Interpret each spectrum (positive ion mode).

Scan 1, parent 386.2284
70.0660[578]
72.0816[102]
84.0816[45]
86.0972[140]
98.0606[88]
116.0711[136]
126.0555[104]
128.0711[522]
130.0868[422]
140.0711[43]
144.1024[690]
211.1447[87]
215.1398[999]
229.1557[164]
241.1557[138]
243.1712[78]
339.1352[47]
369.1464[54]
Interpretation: Likely formula C18H31N3O6 ([M+H]+, ion C18H32N3O6+). Estimated probability 0.92. Elutes at 7.4 min.
Annotated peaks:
  m/z 70.0660 C4H8N+
  m/z 72.0816 C4H10N+
  m/z 84.0816 C5H10N+
  m/z 86.0972 C5H12N+
  m/z 98.0606 C5H8NO+
  m/z 116.0711 C5H10NO2+
  m/z 126.0555 C6H8NO2+
  m/z 128.0711 C6H10NO2+
  m/z 130.0868 C6H12NO2+
  m/z 140.0711 C7H10NO2+
  m/z 144.1024 C7H14NO2+
  m/z 211.1447 C11H19N2O2+
  m/z 215.1398 C10H19N2O3+
  m/z 229.1557 C11H21N2O3+
  m/z 241.1557 C12H21N2O3+
  m/z 243.1712 C12H23N2O3+

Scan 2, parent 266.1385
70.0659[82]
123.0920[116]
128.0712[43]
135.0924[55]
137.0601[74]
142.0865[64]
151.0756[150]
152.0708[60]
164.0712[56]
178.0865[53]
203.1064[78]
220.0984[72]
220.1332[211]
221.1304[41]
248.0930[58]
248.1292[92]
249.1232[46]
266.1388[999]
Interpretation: Ion formula C14H20NO4+; adduct and structure open. Estimated probability 0.97. Elutes at 7.4 min.
Annotated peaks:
  m/z 70.0659 C4H8N+
  m/z 128.0712 C6H10NO2+
  m/z 137.0601 C8H9O2+
  m/z 142.0865 C7H12NO2+
  m/z 151.0756 C9H11O2+
  m/z 152.0708 C8H10NO2+
  m/z 164.0712 C9H10NO2+
  m/z 178.0865 C10H12NO2+
  m/z 220.0984 C12H14NO3+
  m/z 220.1332 C13H18NO2+
  m/z 248.1292 C14H18NO3+
  m/z 266.1388 C14H20NO4+ (precursor)

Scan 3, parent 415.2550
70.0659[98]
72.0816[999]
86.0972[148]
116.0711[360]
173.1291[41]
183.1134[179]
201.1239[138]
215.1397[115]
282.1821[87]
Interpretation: Likely formula C19H34N4O6 ([M+H]+, ion C19H35N4O6+). Estimated probability 0.99. Elutes at 7.4 min.
Chance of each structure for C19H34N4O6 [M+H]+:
  CCC(C)C(N)C(=O)NC(CO)C(=O)NC(C(=O)N1CCCC1C(=O)O)C(C)C (in silico) 16%
  something else 84%
Annotated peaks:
  m/z 70.0659 C4H8N+
  m/z 72.0816 C4H10N+
  m/z 86.0972 C5H12N+
  m/z 116.0711 C5H10NO2+
  m/z 173.1291 C8H17N2O2+
  m/z 183.1134 C9H15N2O2+
  m/z 201.1239 C9H17N2O3+
  m/z 215.1397 C10H19N2O3+
  m/z 282.1821 C14H24N3O3+

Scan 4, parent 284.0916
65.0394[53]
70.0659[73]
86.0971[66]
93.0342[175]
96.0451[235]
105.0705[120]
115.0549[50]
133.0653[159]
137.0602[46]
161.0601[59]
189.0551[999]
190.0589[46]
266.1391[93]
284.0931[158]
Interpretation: Tentative composition C16H14NO4+. Estimated probability 0.72. Elutes at 7.4 min.
Annotated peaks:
  m/z 65.0394 C5H5+
  m/z 70.0659 C4H8N+
  m/z 93.0342 C6H5O+
  m/z 96.0451 C5H6NO+
  m/z 105.0705 C8H9+
  m/z 115.0549 C9H7+
  m/z 133.0653 C9H9O+
  m/z 137.0602 C8H9O2+
  m/z 161.0601 C10H9O2+
  m/z 189.0551 C11H9O3+
  m/z 284.0931 C16H14NO4+ (precursor)

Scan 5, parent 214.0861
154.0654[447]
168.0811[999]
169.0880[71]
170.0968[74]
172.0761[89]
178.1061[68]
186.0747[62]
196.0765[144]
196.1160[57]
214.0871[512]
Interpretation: Likely formula C13H11NO2 ([M+H]+, ion C13H12NO2+). Estimated probability 0.72. Elutes at 7.4 min.
Annotated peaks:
  m/z 154.0654 C11H8N+
  m/z 168.0811 C12H10N+
  m/z 170.0968 C12H12N+
  m/z 172.0761 C11H10NO+
  m/z 196.0765 C13H10NO+
  m/z 214.0871 C13H12NO2+ (precursor)

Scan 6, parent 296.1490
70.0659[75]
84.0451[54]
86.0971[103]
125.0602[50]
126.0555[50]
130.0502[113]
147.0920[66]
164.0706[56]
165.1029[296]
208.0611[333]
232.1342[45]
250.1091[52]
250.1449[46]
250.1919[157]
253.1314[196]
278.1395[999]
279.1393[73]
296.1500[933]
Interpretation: Ion formula C15H22NO5+; adduct and structure open. Estimated probability 0.97. Elutes at 7.4 min.
Annotated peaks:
  m/z 70.0659 C4H8N+
  m/z 84.0451 C4H6NO+
  m/z 86.0971 C5H12N+
  m/z 125.0602 C7H9O2+
  m/z 126.0555 C6H8NO2+
  m/z 130.0502 C5H8NO3+
  m/z 164.0706 C9H10NO2+
  m/z 208.0611 C10H10NO4+
  m/z 232.1342 C14H18NO2+
  m/z 250.1091 C13H16NO4+
  m/z 250.1449 C14H20NO3+
  m/z 253.1314 C13H19NO4+•
  m/z 278.1395 C15H20NO4+
  m/z 296.1500 C15H22NO5+ (precursor)

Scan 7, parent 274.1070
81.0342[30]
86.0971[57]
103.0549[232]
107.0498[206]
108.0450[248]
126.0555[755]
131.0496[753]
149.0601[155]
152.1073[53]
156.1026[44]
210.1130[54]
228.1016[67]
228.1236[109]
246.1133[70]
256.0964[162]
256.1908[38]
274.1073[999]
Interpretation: Ion formula C15H16NO4+; adduct and structure open. Estimated probability 1.00. Elutes at 7.4 min.
Annotated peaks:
  m/z 81.0342 C5H5O+
  m/z 103.0549 C8H7+
  m/z 107.0498 C7H7O+
  m/z 108.0450 C6H6NO+
  m/z 126.0555 C6H8NO2+
  m/z 131.0496 C9H7O+
  m/z 149.0601 C9H9O2+
  m/z 246.1133 C14H16NO3+
  m/z 274.1073 C15H16NO4+ (precursor)

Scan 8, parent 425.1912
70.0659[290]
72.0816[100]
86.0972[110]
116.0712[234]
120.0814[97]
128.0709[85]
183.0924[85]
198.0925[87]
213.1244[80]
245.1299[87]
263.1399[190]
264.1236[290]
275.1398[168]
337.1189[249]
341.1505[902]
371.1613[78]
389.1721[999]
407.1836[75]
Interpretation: Likely formula C20H28N2O8 ([M+H]+, ion C20H29N2O8+). Estimated probability 0.93. Elutes at 7.4 min.
Chance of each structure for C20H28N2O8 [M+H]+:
  O=C(CNC(Cc1ccccc1)C(=O)N1CCCC1C(=O)O)C(O)C(O)C(O)CO (in silico) 10%
  O=C(O)C1CCCN1C(=O)C(Cc1ccccc1)NCC1(O)OC(CO)C(O)C1O (in silico) 3%
  something else 87%
Annotated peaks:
  m/z 70.0659 C4H8N+
  m/z 72.0816 C4H10N+
  m/z 86.0972 C5H12N+
  m/z 116.0712 C5H10NO2+
  m/z 120.0814 C8H10N+
  m/z 128.0709 C6H10NO2+
  m/z 183.0924 C12H11N2+
  m/z 198.0925 C13H12NO+
  m/z 213.1244 C10H17N2O3+
  m/z 245.1299 C14H17N2O2+
  m/z 263.1399 C14H19N2O3+
  m/z 264.1236 C14H18NO4+
  m/z 275.1398 C15H19N2O3+
  m/z 337.1189 C19H17N2O4+
  m/z 341.1505 C19H21N2O4+
  m/z 371.1613 C20H23N2O5+
  m/z 389.1721 C20H25N2O6+
  m/z 407.1836 C20H27N2O7+

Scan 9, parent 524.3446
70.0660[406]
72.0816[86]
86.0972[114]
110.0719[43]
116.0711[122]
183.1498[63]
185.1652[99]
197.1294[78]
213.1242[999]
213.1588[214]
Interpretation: Ion formula C26H46N5O6+; adduct and structure open. Estimated probability 0.99. Elutes at 7.4 min.
Annotated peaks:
  m/z 70.0660 C4H8N+
  m/z 72.0816 C4H10N+
  m/z 86.0972 C5H12N+
  m/z 110.0719 C5H8N3+
  m/z 116.0711 C5H10NO2+
  m/z 183.1498 C10H19N2O+
  m/z 185.1652 C10H21N2O+
  m/z 197.1294 C10H17N2O2+
  m/z 213.1242 C10H17N2O3+

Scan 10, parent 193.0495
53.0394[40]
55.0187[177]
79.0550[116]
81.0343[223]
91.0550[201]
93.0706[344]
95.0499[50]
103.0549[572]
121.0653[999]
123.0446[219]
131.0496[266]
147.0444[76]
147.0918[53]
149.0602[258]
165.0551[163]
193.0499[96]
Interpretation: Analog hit: Genipin | COC(=O)C1=COC(O)C2C(CO)=CCC12 | [M+H-H2O]+ | delta -16.0313 | -CH4. 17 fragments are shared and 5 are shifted. That gives C10H9O4+. The scaffold is a hypothesis. Elutes at 7.4 min.
Annotated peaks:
  m/z 53.0394 C4H5+
  m/z 55.0187 C3H3O+
  m/z 79.0550 C6H7+
  m/z 81.0343 C5H5O+
  m/z 91.0550 C7H7+
  m/z 93.0706 C7H9+
  m/z 95.0499 C6H7O+
  m/z 103.0549 C8H7+
  m/z 121.0653 C8H9O+
  m/z 131.0496 C9H7O+
  m/z 147.0444 C9H7O2+
  m/z 149.0602 C9H9O2+
  m/z 165.0551 C9H9O3+
  m/z 193.0499 C10H9O4+ (precursor)

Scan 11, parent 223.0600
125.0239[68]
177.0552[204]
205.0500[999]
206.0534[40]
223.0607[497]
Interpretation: Likely formula C11H10O5 ([M+H]+, ion C11H11O5+). Estimated probability 0.98. Elutes at 7.4 min.
Annotated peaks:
  m/z 125.0239 C6H5O3+
  m/z 177.0552 C10H9O3+
  m/z 205.0500 C11H9O4+
  m/z 223.0607 C11H11O5+ (precursor)

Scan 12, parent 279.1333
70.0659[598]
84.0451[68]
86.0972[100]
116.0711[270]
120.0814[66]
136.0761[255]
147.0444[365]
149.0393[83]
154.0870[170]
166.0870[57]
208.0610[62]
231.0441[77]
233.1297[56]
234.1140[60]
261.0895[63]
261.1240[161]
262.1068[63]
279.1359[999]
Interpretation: Tentative composition C14H19N2O4+. Likely class: Carboxylic acids and derivatives. May be an in-source fragment. Estimated probability 0.59. Elutes at 7.4 min.
Annotated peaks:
  m/z 70.0659 C4H8N+
  m/z 84.0451 C4H6NO+
  m/z 86.0972 C5H12N+
  m/z 116.0711 C5H10NO2+
  m/z 120.0814 C8H10N+
  m/z 136.0761 C8H10NO+
  m/z 147.0444 C9H7O2+
  m/z 154.0870 C8H12NO2+
  m/z 166.0870 C9H12NO2+
  m/z 208.0610 C10H10NO4+
  m/z 233.1297 C13H17N2O2+
  m/z 234.1140 C13H16NO3+
  m/z 261.1240 C14H17N2O3+
  m/z 279.1359 C14H19N2O4+ (precursor)

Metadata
Source given for the study: cereal vinegar sediment (food)
Instrument: Q Exactive HF-X
Extract: 80% methanol
Material: cereal vinegar sediment
Method: positive mode, HSS T3, Q Exactive HF-X
Dataset: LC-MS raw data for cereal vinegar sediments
